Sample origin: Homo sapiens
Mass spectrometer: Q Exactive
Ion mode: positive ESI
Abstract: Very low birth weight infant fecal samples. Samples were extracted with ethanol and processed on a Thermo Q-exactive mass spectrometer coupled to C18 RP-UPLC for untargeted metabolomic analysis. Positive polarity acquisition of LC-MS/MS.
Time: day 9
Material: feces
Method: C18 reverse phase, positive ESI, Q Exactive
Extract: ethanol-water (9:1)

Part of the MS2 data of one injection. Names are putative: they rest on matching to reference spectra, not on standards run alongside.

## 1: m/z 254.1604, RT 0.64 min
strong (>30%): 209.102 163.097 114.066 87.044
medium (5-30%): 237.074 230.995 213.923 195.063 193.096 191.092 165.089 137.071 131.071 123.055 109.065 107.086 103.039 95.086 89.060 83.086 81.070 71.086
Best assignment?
Fragment formulas: 209.102 C8H17O6+, 163.097 C7H15O4+, 87.044 C4H7O2+. Likely formula C10H20O6 ([M+NH4]+, ion C10H24NO6+).

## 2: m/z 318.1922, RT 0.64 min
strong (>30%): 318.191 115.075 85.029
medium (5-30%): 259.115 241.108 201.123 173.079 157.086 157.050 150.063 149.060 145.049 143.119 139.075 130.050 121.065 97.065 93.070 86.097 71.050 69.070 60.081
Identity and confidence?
Fragment formulas: 157.086 C8H13O3+, 115.075 C6H11O2+, 97.065 C6H9O+, 85.029 C4H5O2+, 69.070 C5H9+, 60.081 C3H10N+. acylcarnitine; CAR 8:1;O2; C15H27NO6; [M+H]+. Only the carbons, unsaturation and extra oxygens of the chain are known.

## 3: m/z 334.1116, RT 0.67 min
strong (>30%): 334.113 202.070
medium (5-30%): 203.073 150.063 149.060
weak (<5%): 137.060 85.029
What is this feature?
Fragment formulas: 150.063 C5H9N3NaO+, 149.060 C9H9O2+, 137.060 C8H9O2+. Likely formula C12H17N5O5 ([M+Na]+, ion C12H17N5NaO5+). Likely class: Purine nucleosides.
Ranked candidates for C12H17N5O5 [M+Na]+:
- N2,N2-Dimethylguanosine, CN(C)c1nc2c(ncn2C2OC(CO)C(O)C2O)c(=O)[nH]1 30%
- CCNc1nc2c(ncn2C2OC(CO)C(O)C2O)c(=O)[nH]1 4%
- something else 66%

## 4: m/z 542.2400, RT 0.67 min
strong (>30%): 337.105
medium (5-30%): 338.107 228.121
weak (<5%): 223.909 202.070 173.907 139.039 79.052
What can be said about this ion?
No annotation.

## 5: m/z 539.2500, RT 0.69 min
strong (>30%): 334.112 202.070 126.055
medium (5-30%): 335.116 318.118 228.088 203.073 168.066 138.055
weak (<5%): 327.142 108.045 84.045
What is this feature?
Not annotated.

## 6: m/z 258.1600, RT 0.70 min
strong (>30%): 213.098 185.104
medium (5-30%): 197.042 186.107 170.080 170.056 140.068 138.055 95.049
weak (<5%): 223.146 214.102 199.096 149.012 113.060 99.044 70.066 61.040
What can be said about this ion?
No annotation.

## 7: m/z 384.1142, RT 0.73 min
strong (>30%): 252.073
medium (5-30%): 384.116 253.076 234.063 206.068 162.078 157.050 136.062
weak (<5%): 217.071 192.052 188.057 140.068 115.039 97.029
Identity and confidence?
Fragment formulas: 234.063 C9H8N5O3+, 162.078 C7H8N5+. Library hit: S-N6-succinyladenosine; C14H17N5O8; [M+H]+; O=C(O)CC(Nc1ncnc2c1ncn2C1OC(CO)C(O)C1O)C(=O)O. (Nucleosides, nucleotides, and analogues > Purine nucleosides)

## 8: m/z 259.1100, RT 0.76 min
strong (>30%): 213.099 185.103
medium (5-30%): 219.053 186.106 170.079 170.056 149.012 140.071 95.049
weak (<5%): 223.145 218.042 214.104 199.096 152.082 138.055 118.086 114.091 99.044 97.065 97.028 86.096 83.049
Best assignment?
Not annotated.

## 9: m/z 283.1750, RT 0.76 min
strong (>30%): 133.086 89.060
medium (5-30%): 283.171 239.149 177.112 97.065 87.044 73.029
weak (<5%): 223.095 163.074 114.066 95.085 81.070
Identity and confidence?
Main product ions: 239.149 C10H23O6+, 133.086 C6H13O3+, 89.060 C4H9O2+. Formula C12H26O7, ion [M+H]+. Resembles Hexaethylene glycol (OCCOCCOCCOCCOCCOCCO) but not peak for peak; possibly an isomer. Belongs to Organic oxygen compounds / Organooxygen compounds.

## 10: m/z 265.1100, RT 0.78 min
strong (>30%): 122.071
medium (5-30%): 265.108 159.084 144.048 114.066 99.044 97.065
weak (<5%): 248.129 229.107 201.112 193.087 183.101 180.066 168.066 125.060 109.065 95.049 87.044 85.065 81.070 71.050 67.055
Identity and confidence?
Peaks explained: 159.084 C8H15OS+, 144.048 C6H10NOS+, 122.071 C6H8N3+. Ion formula C12H17N4OS+; adduct and structure open. Likely class: Diazines.

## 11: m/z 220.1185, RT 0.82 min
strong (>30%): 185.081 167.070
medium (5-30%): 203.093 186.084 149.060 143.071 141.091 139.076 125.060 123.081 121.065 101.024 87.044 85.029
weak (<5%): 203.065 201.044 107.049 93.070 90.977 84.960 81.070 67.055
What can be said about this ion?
Main product ions: 185.081 C9H13O4+, 167.070 C9H11O3+. Likely formula C9H14O5 ([M+NH4]+, ion C9H18NO5+).
Ranked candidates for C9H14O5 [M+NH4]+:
- 3-hydroxy-4-(6-oxooxan-2-yl)butanoic acid, O=C(O)CC(O)CC1CCCC(=O)O1 4%
- 4-oxononanedioic acid, O=C(O)CCCCC(=O)CCC(=O)O 4%
- O=C(O)CCC1CCC(CC(=O)O)O1 (in silico) 3%
- something else 89%

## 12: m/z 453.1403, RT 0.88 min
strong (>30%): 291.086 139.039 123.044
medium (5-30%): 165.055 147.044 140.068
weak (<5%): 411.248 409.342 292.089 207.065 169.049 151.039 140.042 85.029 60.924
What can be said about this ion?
Likely formula C21H24O11 ([M+H]+, ion C21H25O11+). Likely class: Flavonoids.
Ranked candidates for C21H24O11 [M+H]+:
- Catechin 7-O-glucopyranoside, OCC1OC(Oc2cc(O)c3c(c2)OC(c2ccc(O)c(O)c2)C(O)C3)C(O)C(O)C1O 50%
- Catechin-5-O-glucoside, OCC1OC(Oc2cc(O)cc3c2CC(O)C(c2ccc(O)c(O)c2)O3)C(O)C(O)C1O 17%
- Catechin 4'-O-glucopyranoside, OCC1OC(Oc2ccc(C3Oc4cc(O)cc(O)c4CC3O)cc2O)C(O)C(O)C1O 7%
- Catechin 3'-glucoside, OCC1OC(Oc2cc(C3Oc4cc(O)cc(O)c4CC3O)ccc2O)C(O)C(O)C1O 5%
- something else 21%

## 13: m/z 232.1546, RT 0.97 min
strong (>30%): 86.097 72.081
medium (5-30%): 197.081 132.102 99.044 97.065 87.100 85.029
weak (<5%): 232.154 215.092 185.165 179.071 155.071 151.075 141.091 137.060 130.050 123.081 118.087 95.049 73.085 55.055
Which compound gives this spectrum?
Peaks explained: 132.102 C6H14NO2+, 99.044 C5H7O2+, 97.065 C6H9O+, 86.097 C5H12N+, 85.029 C4H5O2+, 72.081 C4H10N+. Ion formula C11H22NO4+; adduct and structure open. Likely class: Carboxylic acids and derivatives.

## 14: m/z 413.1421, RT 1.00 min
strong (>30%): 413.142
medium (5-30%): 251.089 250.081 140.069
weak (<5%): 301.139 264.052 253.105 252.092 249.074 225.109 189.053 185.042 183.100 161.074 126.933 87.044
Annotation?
Main product ions: 251.089 C11H16NaO5+, 189.053 C9H10NaO3+, 185.042 C6H10NaO5+, 183.100 C8H16NaO3+. Likely formula C17H26O10 ([M+Na]+, ion C17H26NaO10+).
Ranked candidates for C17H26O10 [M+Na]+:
- COc1cc(CC(O)CO)cc(OC)c1OC1OC(CO)C(O)C(O)C1O 48%
- something else 52%

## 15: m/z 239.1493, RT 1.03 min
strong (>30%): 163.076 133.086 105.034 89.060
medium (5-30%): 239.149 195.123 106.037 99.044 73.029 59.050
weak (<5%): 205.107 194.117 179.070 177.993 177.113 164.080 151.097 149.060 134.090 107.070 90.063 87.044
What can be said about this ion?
Peaks explained: 195.123 C8H19O5+, 133.086 C6H13O3+, 105.034 C7H5O+, 99.044 C5H7O2+, 89.060 C4H9O2+, 59.050 C3H7O+. Ion formula C10H23O6+; adduct and structure open. May be an in-source fragment.

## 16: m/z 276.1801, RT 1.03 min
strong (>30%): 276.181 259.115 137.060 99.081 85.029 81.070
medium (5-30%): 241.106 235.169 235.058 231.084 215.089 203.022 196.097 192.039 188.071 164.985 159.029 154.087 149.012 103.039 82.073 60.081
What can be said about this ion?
Peaks explained: 196.097 C10H14NO3+, 137.060 C8H9O2+, 99.081 C6H11O+, 85.029 C4H5O2+, 81.070 C6H9+, 60.081 C3H10N+. Fragments are those of a acylcarnitine. Mass fits CAR 6:0;O, C13H25NO5, as [M+H]+.

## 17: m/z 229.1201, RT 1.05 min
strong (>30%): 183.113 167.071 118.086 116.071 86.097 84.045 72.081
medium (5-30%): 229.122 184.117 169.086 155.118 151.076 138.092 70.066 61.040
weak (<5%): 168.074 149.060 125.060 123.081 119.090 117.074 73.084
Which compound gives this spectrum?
Fragments: 183.113 C9H15N2O2+, 84.045 C4H6NO+, 72.081 C4H10N+. Likely formula C10H16N2O4 ([M+H]+, ion C10H17N2O4+). Likely class: Carboxylic acids and derivatives.
Ranked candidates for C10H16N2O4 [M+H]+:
- Pyroglutamylvaline, CC(C)C(NC(=O)C1CCC(=O)N1)C(=O)O 14%
- something else 86%

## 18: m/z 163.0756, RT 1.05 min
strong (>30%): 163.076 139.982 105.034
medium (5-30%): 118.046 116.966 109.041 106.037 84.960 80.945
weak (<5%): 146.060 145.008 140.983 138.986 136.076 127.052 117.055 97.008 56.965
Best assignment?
Ion formula C10H11O2+; adduct and structure open. May be an in-source fragment.

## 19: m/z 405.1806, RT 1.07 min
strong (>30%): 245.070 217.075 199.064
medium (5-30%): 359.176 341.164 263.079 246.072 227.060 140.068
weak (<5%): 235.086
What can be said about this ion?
Not annotated.

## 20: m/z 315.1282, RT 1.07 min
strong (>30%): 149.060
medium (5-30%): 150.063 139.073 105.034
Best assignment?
No annotation.

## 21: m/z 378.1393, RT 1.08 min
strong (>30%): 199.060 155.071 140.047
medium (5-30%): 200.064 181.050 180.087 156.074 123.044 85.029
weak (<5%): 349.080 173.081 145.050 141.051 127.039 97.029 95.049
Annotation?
Fragments: 199.060 C9H11O5+, 155.071 C8H11O3+, 123.044 C7H7O2+. [M+NH4]+ of C15H20O10: Glucosyringic acid, COc1cc(C(=O)O)cc(OC)c1OC1OC(CO)C(O)C(O)C1O, or an isomer much like it. Likely class: Tannins.
Ranked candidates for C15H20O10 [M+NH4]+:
- Glucosyringic acid, COc1cc(C(=O)O)cc(OC)c1OC1OC(CO)C(O)C(O)C1O 40%
- Benzoic acid + 1O, 2MeO, O-Hex, COc1cc(C(=O)OC2OC(CO)C(O)C(O)C2O)cc(OC)c1O 12%
- something else 48%

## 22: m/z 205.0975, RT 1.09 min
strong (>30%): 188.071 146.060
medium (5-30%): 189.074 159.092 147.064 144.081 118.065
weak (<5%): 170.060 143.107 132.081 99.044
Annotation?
C11H12N2O2, seen as [M+H]+. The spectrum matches Tryptophan, NC(Cc1c[nH]c2ccccc12)C(=O)O (MSI level 2). The spectrum does not separate it from O=C(O)CNCc1c[nH]c2ccccc12. (Indoles and derivatives)

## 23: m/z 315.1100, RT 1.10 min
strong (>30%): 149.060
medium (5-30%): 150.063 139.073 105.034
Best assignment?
No annotation.

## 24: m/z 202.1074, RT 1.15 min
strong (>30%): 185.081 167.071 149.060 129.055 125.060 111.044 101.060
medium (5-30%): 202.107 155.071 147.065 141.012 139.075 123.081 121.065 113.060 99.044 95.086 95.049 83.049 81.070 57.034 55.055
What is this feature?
Peaks explained: 185.081 C9H13O4+, 167.071 C9H11O3+, 111.044 C6H7O2+. Ion formula C9H16NO4+; adduct and structure open.

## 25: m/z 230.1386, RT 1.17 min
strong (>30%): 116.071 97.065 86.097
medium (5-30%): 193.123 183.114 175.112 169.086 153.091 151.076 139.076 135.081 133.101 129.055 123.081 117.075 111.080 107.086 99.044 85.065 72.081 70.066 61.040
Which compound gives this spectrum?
Main product ions: 139.076 C8H11O2+, 133.101 C10H13+, 97.065 C6H9O+. Ion formula C11H20NO4+; adduct and structure open.
